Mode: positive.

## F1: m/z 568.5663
[568.5662 26] = C36H74NO3+ precursor;[550.5554 100] = C36H72NO2+ (H2O lost);[532.5462 3] = C36H70NO+ (2 H2O lost);[364.9579 4];[350.9422 4];[302.3044 9] = C18H40NO2+;[284.2943 25] = C18H38NO+;[266.2837 8] = C18H36N+;[214.9674 8];[200.9518 4];[60.0446 4] = C2H6NO+
[M+H]+ of Cer 36:0;O2, C36H73NO3; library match, given at the level the spectrum supports. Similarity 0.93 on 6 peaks.

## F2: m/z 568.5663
[568.5662 20] = C36H74NO3+ precursor;[550.5555 100] = C36H72NO2+ (H2O lost);[532.5444 3] = C36H70NO+ (2 H2O lost);[364.9573 4];[350.9423 5];[302.3050 9] = C18H40NO2+;[284.2943 26] = C18H38NO+;[266.2837 7] = C18H36N+;[228.9826 3];[226.9505 2];[214.9674 9];[200.9519 5];[60.0447 5] = C2H6NO+
Cer 36:0;O2, C36H73NO3, [M+H]+ (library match). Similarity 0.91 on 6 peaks.

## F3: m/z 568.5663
[568.5654 23] = C36H74NO3+ precursor;[550.5554 100] = C36H72NO2+ (H2O lost);[532.5442 3] = C36H70NO+ (2 H2O lost);[364.9574 6];[350.9427 6];[302.3048 11] = C18H40NO2+;[284.2946 32] = C18H38NO+;[266.2835 5] = C18H36N+;[228.9836 4];[214.9677 12];[200.9520 4];[60.0447 4] = C2H6NO+
C36H73NO3, seen as [M+H]+: Cer 36:0;O2. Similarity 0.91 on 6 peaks.

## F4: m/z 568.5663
[568.5662 22] = C36H74NO3+ precursor;[550.5554 100] = C36H72NO2+ (H2O lost);[532.5442 4] = C36H70NO+ (2 H2O lost);[364.9578 5];[350.9422 6];[302.3052 11] = C18H40NO2+;[284.2946 28] = C18H38NO+;[266.2838 7] = C18H36N+;[228.9834 2];[214.9678 10];[200.9520 4];[60.0447 5] = C2H6NO+
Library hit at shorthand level: Cer 36:0;O2 | C36H73NO3 | [M+H]+. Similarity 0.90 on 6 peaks.

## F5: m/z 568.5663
[568.5657 28] = C36H74NO3+ precursor;[550.5552 100] = C36H72NO2+ (H2O lost);[364.9572 5];[350.9417 5];[302.3050 10] = C18H40NO2+;[284.2943 27] = C18H38NO+;[266.2832 7] = C18H36N+;[214.9677 12];[200.9519 2];[90.9766 4];[60.0447 5] = C2H6NO+
Cer 36:0;O2, C36H73NO3, [M+H]+ (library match). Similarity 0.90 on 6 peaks.

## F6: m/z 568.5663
[568.5652 20] = C36H74NO3+ precursor;[550.5553 100] = C36H72NO2+ (H2O lost);[364.9594 7];[350.9419 6];[302.3048 10] = C18H40NO2+;[284.2942 24] = C18H38NO+;[266.2840 5] = C18H36N+;[228.9827 3];[214.9676 13];[200.9520 5];[60.0447 3] = C2H6NO+
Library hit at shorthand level: Cer 36:0;O2 | C36H73NO3 | [M+H]+. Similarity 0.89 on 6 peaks.

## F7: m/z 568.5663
[568.5662 28] = C36H74NO3+ precursor;[550.5552 100] = C36H72NO2+ (H2O lost);[364.9578 9];[350.9421 7];[302.3047 11] = C18H40NO2+;[284.2946 26] = C18H38NO+;[266.2834 8] = C18H36N+;[214.9674 12];[200.9522 6];[60.0447 5] = C2H6NO+
Cer 36:0;O2, C36H73NO3, [M+H]+ (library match). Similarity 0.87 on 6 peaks.

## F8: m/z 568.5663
[568.5653 22] = C36H74NO3+ precursor;[550.5554 100] = C36H72NO2+ (H2O lost);[532.5444 5] = C36H70NO+ (2 H2O lost);[364.9579 5];[350.9435 6];[302.3050 8] = C18H40NO2+;[284.2944 24] = C18H38NO+;[266.2840 8] = C18H36N+;[228.9834 4];[214.9674 12];[200.9521 7]
[M+H]+ of Cer 36:0;O2, C36H73NO3; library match, given at the level the spectrum supports. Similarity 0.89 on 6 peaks.

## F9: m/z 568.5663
[568.5657 24] = C36H74NO3+ precursor;[550.5554 100] = C36H72NO2+ (H2O lost);[532.5465 2];[364.9577 7];[350.9426 5];[302.3050 10] = C18H40NO2+;[284.2946 24] = C18H38NO+;[266.2840 8] = C18H36N+;[228.9834 3];[214.9678 13];[200.9520 4];[60.0447 5] = C2H6NO+
C36H73NO3, seen as [M+H]+: Cer 36:0;O2. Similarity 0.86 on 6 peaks.

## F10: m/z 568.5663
[568.5663 26] = C36H74NO3+ precursor;[550.5554 100] = C36H72NO2+ (H2O lost);[532.5462 3] = C36H70NO+ (2 H2O lost);[364.9583 2];[350.9413 5];[302.3048 10] = C18H40NO2+;[284.2946 24] = C18H38NO+;[266.2837 6] = C18H36N+;[214.9677 19];[200.9521 6];[90.9766 5];[60.0447 2] = C2H6NO+
[M+H]+ of Cer 36:0;O2, C36H73NO3; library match, given at the level the spectrum supports. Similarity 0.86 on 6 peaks.

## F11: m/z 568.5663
[568.5657 23] = C36H74NO3+ precursor;[550.5555 100] = C36H72NO2+ (H2O lost);[532.5447 3] = C36H70NO+ (2 H2O lost);[364.9580 9];[350.9424 3];[302.3049 9] = C18H40NO2+;[284.2944 30] = C18H38NO+;[266.2838 7] = C18H36N+;[214.9678 17];[200.9522 6];[158.9636 2];[90.9766 3];[60.0447 3] = C2H6NO+
C36H73NO3, seen as [M+H]+: Cer 36:0;O2. Sum composition; the individual chains are not resolved. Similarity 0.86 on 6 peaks.

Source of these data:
MS platform: Q Exactive
Preparation in this study: Q Exactive LC-MS/MS of sphingolipid standards and a Bacteroides extract at stepped collision energies of 10 to 50.
Run type: standard
Method: MS/MS collision energy 20
Material: C18 dihydroceramide d18:0/18:0 standard
Study: Analysis of sphingolipids produced by commensal Bacteroides
Accession: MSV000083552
